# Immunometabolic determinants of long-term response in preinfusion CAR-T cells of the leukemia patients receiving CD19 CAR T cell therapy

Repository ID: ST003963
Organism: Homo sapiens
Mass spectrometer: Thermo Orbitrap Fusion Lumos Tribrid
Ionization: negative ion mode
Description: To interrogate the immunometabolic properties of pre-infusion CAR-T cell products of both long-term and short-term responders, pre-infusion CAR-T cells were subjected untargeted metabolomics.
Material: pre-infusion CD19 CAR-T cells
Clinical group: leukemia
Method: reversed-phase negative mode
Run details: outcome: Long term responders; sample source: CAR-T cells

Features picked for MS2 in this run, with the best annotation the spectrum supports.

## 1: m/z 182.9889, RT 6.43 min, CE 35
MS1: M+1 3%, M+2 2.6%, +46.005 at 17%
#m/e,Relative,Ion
68.9955,100.0,CF3-
112.9852,78.3,C2F3O2-
116.9954,9.1,
Assignment: Composition C3HF6O2-; not identified further. Likely class: Organooxygen compounds.

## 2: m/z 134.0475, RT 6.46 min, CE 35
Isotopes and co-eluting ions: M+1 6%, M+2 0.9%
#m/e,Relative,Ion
65.0142,2.8,C3HN2-
92.0251,10.8,C4H2N3-
107.0360,38.5,C4H3N4-
134.0468,100.0,precursor
Assignment: Adenine, Nc1nc[nH]c2ncnc1-2; C5H5N5, [M-H]-. No standard was run.
Possible structures for C5H5N5 [M-H]- (probability): Adenine, Nc1nc[nH]c2ncnc1-2: 95%; other: 5%

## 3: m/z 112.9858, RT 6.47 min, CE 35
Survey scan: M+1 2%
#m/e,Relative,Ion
68.9954,100.0,CF3-
Assignment: Composition C2F3O2-; not identified further. Likely class: Carboxylic acids and derivatives. Possibly formed in the source.

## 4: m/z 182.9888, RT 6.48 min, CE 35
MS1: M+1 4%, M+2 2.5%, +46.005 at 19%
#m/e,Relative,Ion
68.9954,100.0,CF3-
112.9851,76.3,C2F3O2-
116.9952,14.4,
Assignment: Composition C3HF6O2-; not identified further. Likely class: Organooxygen compounds.

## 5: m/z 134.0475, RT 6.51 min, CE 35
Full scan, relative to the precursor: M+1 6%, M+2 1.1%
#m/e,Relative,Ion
65.0141,3.0,C3HN2-
92.0250,9.7,C4H2N3-
107.0358,37.5,C4H3N4-
134.0466,100.0,precursor
Assignment: Adenine, Nc1nc[nH]c2ncnc1-2; C5H5N5, [M-H]-. No standard was run.
Possible structures for C5H5N5 [M-H]- (probability): Adenine, Nc1nc[nH]c2ncnc1-2: 95%; other: 5%

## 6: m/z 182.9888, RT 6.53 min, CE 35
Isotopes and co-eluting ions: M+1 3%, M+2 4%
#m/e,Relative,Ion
68.9954,100.0,CF3-
112.9851,83.7,C2F3O2-
116.9953,18.6,
Assignment: Composition C3HF6O2-; not identified further. Likely class: Organooxygen compounds.

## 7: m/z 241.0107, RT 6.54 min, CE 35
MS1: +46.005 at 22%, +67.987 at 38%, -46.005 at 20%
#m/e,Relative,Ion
116.9952,77.6,C5F3-
132.9900,84.9,
137.0015,73.2,C5HF4-
152.9955,41.9,C5HF4O-
154.9921,100.0,C5F5-
157.0078,66.2,C5H2F5-
180.9906,35.2,
220.9834,99.1,
221.0031,42.8,C6H3F6O2-
241.0097,57.7,precursor
Assignment: Composition C6H4F7O2-; not identified further.

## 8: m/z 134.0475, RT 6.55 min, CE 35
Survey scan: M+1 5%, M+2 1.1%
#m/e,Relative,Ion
65.0141,2.7,C3HN2-
92.0250,10.8,C4H2N3-
107.0359,37.5,C4H3N4-
134.0466,100.0,precursor
Assignment: Adenine, Nc1nc[nH]c2ncnc1-2; C5H5N5, [M-H]-. No standard was run.
Possible structures for C5H5N5 [M-H]- (probability): Adenine, Nc1nc[nH]c2ncnc1-2: 95%; other: 5%

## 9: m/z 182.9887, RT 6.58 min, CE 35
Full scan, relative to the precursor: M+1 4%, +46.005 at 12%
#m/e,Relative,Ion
68.9954,100.0,CF3-
112.9852,81.0,C2F3O2-
116.9953,19.9,
182.9872,4.8,precursor
Assignment: Composition C3HF6O2-; not identified further. Likely class: Organooxygen compounds.

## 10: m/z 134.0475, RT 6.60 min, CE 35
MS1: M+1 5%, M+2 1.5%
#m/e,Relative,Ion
65.0141,3.1,C3HN2-
92.0250,10.5,C4H2N3-
107.0359,34.3,C4H3N4-
134.0467,100.0,precursor
Assignment: Adenine, Nc1nc[nH]c2ncnc1-2; C5H5N5, [M-H]-. No standard was run.
Possible structures for C5H5N5 [M-H]- (probability): Adenine, Nc1nc[nH]c2ncnc1-2: 95%; other: 5%

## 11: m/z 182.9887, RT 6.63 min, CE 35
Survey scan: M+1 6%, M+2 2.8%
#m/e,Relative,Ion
68.9954,100.0,CF3-
94.9166,4.5,
112.9851,90.1,C2F3O2-
116.9952,28.6,
182.9870,6.6,precursor
Assignment: Composition C3HF6O2-; not identified further. Likely class: Organooxygen compounds.

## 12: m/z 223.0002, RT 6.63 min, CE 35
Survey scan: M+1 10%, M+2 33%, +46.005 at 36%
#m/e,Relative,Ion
66.9986,5.1,C4F-
92.9952,9.3,C3F3-
116.9953,100.0,C5F3-
128.9951,4.8,
132.9901,9.1,
154.9920,31.1,C5F5-
163.0003,7.1,
182.9870,59.0,
202.9933,12.3,C6HF6O-
222.9994,4.9,precursor
Assignment: Ion C6H2F7O-, likely [M-H]- of C6H3F7O; structure open.

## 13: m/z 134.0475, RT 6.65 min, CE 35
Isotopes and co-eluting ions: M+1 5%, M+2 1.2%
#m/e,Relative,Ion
65.0141,2.7,C3HN2-
92.0250,9.6,C4H2N3-
107.0359,37.1,C4H3N4-
134.0467,100.0,precursor
Assignment: Adenine, Nc1nc[nH]c2ncnc1-2; C5H5N5, [M-H]-. No standard was run.
Possible structures for C5H5N5 [M-H]- (probability): Adenine, Nc1nc[nH]c2ncnc1-2: 95%; other: 5%

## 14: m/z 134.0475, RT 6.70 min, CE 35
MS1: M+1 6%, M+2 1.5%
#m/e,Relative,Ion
65.0142,3.0,C3HN2-
68.0251,1.6,
92.0251,12.1,C4H2N3-
107.0360,35.8,C4H3N4-
134.0468,100.0,precursor
Assignment: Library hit: Adenine; C5H5N5; [M-H]-; Nc1ncnc2[nH]cnc12. Compound class: Organoheterocyclic compounds > Imidazopyrimidines.

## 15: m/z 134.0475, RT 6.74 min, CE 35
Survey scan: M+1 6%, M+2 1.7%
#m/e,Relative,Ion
65.0141,2.7,C3HN2-
92.0250,10.0,C4H2N3-
107.0359,34.5,C4H3N4-
134.0466,100.0,precursor
Assignment: Adenine, Nc1nc[nH]c2ncnc1-2; C5H5N5, [M-H]-. No standard was run.
Possible structures for C5H5N5 [M-H]- (probability): Adenine, Nc1nc[nH]c2ncnc1-2: 95%; other: 5%

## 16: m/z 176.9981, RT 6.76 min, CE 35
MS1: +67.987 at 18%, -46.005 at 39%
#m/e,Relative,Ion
92.9953,100.0,C3F3-
113.0015,19.5,C3HF4-
128.9955,8.2,C3HF4O-
Assignment: Composition C4H2F5O2-; not identified further.

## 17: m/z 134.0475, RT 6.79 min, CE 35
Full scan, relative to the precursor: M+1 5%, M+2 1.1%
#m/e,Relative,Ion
65.0142,2.6,C3HN2-
92.0251,10.0,C4H2N3-
107.0360,34.3,C4H3N4-
134.0467,100.0,precursor
Assignment: Adenine, Nc1nc[nH]c2ncnc1-2; C5H5N5, [M-H]-. No standard was run.
Possible structures for C5H5N5 [M-H]- (probability): Adenine, Nc1nc[nH]c2ncnc1-2: 95%; other: 5%

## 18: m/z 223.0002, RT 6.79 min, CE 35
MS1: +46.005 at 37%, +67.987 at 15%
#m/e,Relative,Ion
92.9953,9.5,C3F3-
108.9902,6.9,C3F3O-
116.9953,100.0,C5F3-
132.9903,9.2,
152.9967,6.2,C5HF4O-
154.9922,32.5,
182.9870,63.8,
202.9932,27.0,C6HF6O-
203.0118,5.9,
222.9995,18.3,precursor
Assignment: Ion C6H2F7O-, likely [M-H]- of C6H3F7O; structure open.

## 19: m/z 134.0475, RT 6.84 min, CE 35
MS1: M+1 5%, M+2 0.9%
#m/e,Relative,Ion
65.0142,2.8,C3HN2-
92.0250,10.4,C4H2N3-
107.0359,33.9,C4H3N4-
134.0467,100.0,precursor
Assignment: [M-H]-, C5H5N5, Nc1ncnc2[nH]cnc12, Adenine [level 2]. (Organoheterocyclic compounds / Imidazopyrimidines)

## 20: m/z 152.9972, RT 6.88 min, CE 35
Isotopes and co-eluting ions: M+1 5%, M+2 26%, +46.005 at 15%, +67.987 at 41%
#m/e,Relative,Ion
54.9986,37.2,C3F-
66.9986,4.2,C4F-
68.9955,92.2,CF3-
82.9935,85.4,C4FO-
92.9953,4.7,C3F3-
102.9998,6.3,C4HF2O-
104.9955,100.0,C4F3-
125.0016,8.0,C4HF4-
132.9903,89.3,C5F3O-
152.9966,48.0,precursor
Assignment: Composition C5HF4O-; not identified further.

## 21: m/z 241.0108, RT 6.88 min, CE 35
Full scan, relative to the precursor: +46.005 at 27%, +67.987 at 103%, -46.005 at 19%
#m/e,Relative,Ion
116.9952,43.8,C5F3-
137.0014,35.4,C5HF4-
152.9958,21.8,C5HF4O-
154.9921,100.0,C5F5-
157.0078,21.3,C5H2F5-
180.9907,17.7,
192.9901,18.2,
220.9835,77.9,
221.0025,19.9,
241.0096,22.8,precursor
Assignment: Composition C6H4F7O2-; not identified further.

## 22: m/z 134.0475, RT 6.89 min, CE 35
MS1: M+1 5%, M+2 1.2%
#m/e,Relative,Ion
65.0142,2.7,C3HN2-
92.0250,10.1,C4H2N3-
107.0359,36.7,C4H3N4-
134.0467,100.0,precursor
Assignment: Putatively Adenine (C5H5N5, [M-H]-): Nc1ncnc2[nH]cnc12. Compound class: Imidazopyrimidines.

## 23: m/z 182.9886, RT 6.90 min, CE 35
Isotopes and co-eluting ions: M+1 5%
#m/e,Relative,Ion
68.9954,100.0,CF3-
112.9851,81.2,C2F3O2-
116.9952,45.0,
182.9871,7.4,precursor
Assignment: Composition C3HF6O2-; not identified further. Likely class: Organooxygen compounds.

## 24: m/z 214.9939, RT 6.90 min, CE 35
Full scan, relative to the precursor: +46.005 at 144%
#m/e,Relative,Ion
59.0135,9.1,
105.1439,9.1,
116.9953,61.2,C5F3-
122.8938,11.2,
128.9953,58.5,
144.9902,12.1,
153.1276,14.3,
166.9919,89.5,C6F5-
194.9867,75.5,C7F5O-
214.9928,100.0,precursor
Assignment: Ion C7HF6O-, likely [M-H]- of C7H2F6O; structure open. Likely class: Benzene and substituted derivatives.
Possible structures for C7H2F6O [M-H]- (probability): 4-(difluoromethyl)-2,3,5,6-tetrafluorophenol, Oc1c(F)c(F)c(C(F)F)c(F)c1F: 17%; 2,3,6-trifluoro-4-(trifluoromethyl)phenol, Oc1c(F)cc(C(F)(F)F)c(F)c1F: 13%; 2-(difluoromethyl)-3,4,5,6-tetrafluorophenol, Oc1c(F)c(F)c(F)c(F)c1C(F)F: 4%; 2,3,6-trifluoro-5-(trifluoromethyl)phenol, Oc1c(F)c(F)cc(C(F)(F)F)c1F: 4%; 2,3,4-trifluoro-5-(trifluoromethyl)phenol, Oc1cc(C(F)(F)F)c(F)c(F)c1F: 4%; other: 58%

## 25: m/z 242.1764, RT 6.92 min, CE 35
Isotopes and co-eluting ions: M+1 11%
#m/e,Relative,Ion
116.9953,10.3,
118.9657,8.9,
128.9959,5.6,
146.9606,20.6,
174.9552,14.6,
181.1592,35.2,C12H21O-
182.9869,9.9,
194.9867,5.1,
225.1487,45.2,C13H21O3-
242.1754,100.0,precursor
Assignment: Ion C13H24NO3-, likely [M-H]- of C13H25NO3; structure open. Likely class: Fatty Acyls.
Possible structures for C13H25NO3 [M-H]- (probability): 13-amino-13-oxotridecanoic acid, NC(=O)CCCCCCCCCCCC(=O)O (in silico): 19%; other: 81%

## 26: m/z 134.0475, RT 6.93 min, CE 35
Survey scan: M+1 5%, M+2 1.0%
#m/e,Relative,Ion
65.0141,2.7,C3HN2-
92.0250,10.1,C4H2N3-
107.0359,32.1,C4H3N4-
134.0466,100.0,precursor
Assignment: Adenine, Nc1nc[nH]c2ncnc1-2; C5H5N5, [M-H]-. No standard was run.
Possible structures for C5H5N5 [M-H]- (probability): Adenine, Nc1nc[nH]c2ncnc1-2: 95%; other: 5%

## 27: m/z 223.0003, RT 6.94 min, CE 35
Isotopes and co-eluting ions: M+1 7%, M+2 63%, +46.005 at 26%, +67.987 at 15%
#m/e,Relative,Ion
92.9955,6.6,C3F3-
108.9905,10.2,C3F3O-
116.9954,100.0,C5F3-
132.9904,6.9,
152.9966,6.8,C5HF4O-
154.9923,42.1,
182.9872,79.2,
202.9933,23.2,C6HF6O-
222.9998,11.2,precursor
Assignment: Ion C6H2F7O-, likely [M-H]- of C6H3F7O; structure open.

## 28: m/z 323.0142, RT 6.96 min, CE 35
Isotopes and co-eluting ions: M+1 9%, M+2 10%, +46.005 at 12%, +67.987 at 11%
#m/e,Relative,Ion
128.9956,13.6,
178.9921,98.5,C2H6F2O5P-
198.9984,100.0,C2H7F3O5P-
219.0043,53.0,C5H7F3O4P-
222.9823,8.8,C3H6F2O7P-
239.0111,20.5,C7H9FO6P-
242.9879,16.5,
262.9937,13.4,C6H7F3O6P-
282.9810,12.2,
283.0001,11.2,
Assignment: The ion is best explained as C8H11F3O8P-.

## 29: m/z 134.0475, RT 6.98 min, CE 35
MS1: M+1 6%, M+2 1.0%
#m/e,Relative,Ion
65.0142,2.9,C3HN2-
92.0251,11.2,C4H2N3-
107.0360,35.5,C4H3N4-
134.0468,100.0,precursor
Assignment: Adenine, Nc1nc[nH]c2ncnc1-2; C5H5N5, [M-H]-. No standard was run.
Possible structures for C5H5N5 [M-H]- (probability): Adenine, Nc1nc[nH]c2ncnc1-2: 95%; other: 5%

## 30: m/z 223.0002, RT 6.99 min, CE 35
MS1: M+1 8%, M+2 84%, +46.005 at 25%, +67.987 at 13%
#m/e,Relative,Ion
68.9954,5.7,CF3-
92.9954,15.7,C3F3-
108.9904,9.1,C3F3O-
116.9953,100.0,C5F3-
132.9903,8.7,
142.9922,8.7,C4F5-
154.9922,50.4,
182.9871,83.5,
202.9934,21.3,C6HF6O-
223.0002,17.4,precursor
Assignment: Ion C6H2F7O-, likely [M-H]- of C6H3F7O; structure open.

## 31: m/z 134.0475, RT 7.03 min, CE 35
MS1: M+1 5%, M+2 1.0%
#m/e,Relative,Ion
65.0142,2.5,C3HN2-
92.0251,10.4,C4H2N3-
107.0360,36.2,C4H3N4-
134.0468,100.0,precursor
Assignment: Neutral formula C5H5N5 ([M-H]-); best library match Adenine, SMILES Nc1ncnc2[nH]cnc12. Belongs to Imidazopyrimidines.

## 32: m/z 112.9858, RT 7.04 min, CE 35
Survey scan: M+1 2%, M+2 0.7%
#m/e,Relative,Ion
68.9954,100.0,CF3-
Assignment: Composition C2F3O2-; not identified further. Likely class: Carboxylic acids and derivatives. Possibly formed in the source.

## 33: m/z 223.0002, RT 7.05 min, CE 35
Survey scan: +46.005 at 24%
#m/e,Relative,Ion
68.9954,5.3,CF3-
92.9954,11.0,C3F3-
104.9954,4.4,C4F3-
116.9954,100.0,C5F3-
132.9902,5.1,
142.9924,6.3,C4F5-
154.9923,36.0,
182.9872,68.1,
202.9933,18.0,C6HF6O-
222.9999,13.9,precursor
Assignment: Ion C6H2F7O-, likely [M-H]- of C6H3F7O; structure open.

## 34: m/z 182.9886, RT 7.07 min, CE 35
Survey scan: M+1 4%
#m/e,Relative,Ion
66.9986,4.3,
68.9954,100.0,CF3-
112.9851,77.3,C2F3O2-
116.9952,43.2,
154.9922,5.4,
182.9868,7.6,precursor
Assignment: Composition C3HF6O2-; not identified further. Likely class: Organooxygen compounds.

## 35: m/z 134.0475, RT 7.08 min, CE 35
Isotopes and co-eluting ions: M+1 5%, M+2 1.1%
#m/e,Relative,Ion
65.0142,2.8,C3HN2-
92.0251,10.4,C4H2N3-
107.0360,34.4,C4H3N4-
134.0468,100.0,precursor
Assignment: Adenine, Nc1nc[nH]c2ncnc1-2; C5H5N5, [M-H]-. No standard was run.
Possible structures for C5H5N5 [M-H]- (probability): Adenine, Nc1nc[nH]c2ncnc1-2: 95%; other: 5%

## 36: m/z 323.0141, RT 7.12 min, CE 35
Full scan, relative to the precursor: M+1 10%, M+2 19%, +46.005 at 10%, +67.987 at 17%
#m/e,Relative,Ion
178.9921,100.0,C2H6F2O5P-
192.9890,16.4,
194.9869,11.1,C2H6F2O6P-
198.9983,94.9,C2H7F3O5P-
214.9926,10.4,
219.0042,67.5,C5H7F3O4P-
239.0109,19.4,C7H9FO6P-
242.9878,15.6,
262.9936,14.9,C6H7F3O6P-
283.0000,17.2,
Assignment: Formula only (level 4): ion C8H11F3O8P-; adduct uncertain.

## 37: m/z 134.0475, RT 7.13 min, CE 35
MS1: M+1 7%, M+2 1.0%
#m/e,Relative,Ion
65.0141,3.4,C3HN2-
92.0250,10.9,C4H2N3-
107.0359,35.6,C4H3N4-
134.0466,100.0,precursor
Assignment: Adenine, Nc1nc[nH]c2ncnc1-2; C5H5N5, [M-H]-. No standard was run.
Possible structures for C5H5N5 [M-H]- (probability): Adenine, Nc1nc[nH]c2ncnc1-2: 95%; other: 5%

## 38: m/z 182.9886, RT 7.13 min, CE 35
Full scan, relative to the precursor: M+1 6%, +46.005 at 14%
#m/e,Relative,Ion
68.9954,100.0,CF3-
112.9852,82.9,C2F3O2-
116.9954,45.5,
154.9924,4.3,C2HF6O-
182.9871,7.8,precursor
Assignment: Composition C3HF6O2-; not identified further. Likely class: Organooxygen compounds.
